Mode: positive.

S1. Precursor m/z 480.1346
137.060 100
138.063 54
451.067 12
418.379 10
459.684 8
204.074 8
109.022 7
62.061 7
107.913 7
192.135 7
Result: No confident match or formula. RT = 8.3 min

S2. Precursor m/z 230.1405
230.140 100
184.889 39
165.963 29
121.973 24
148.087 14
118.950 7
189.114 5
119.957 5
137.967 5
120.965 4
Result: No confident match or formula. RT = 8.0 min
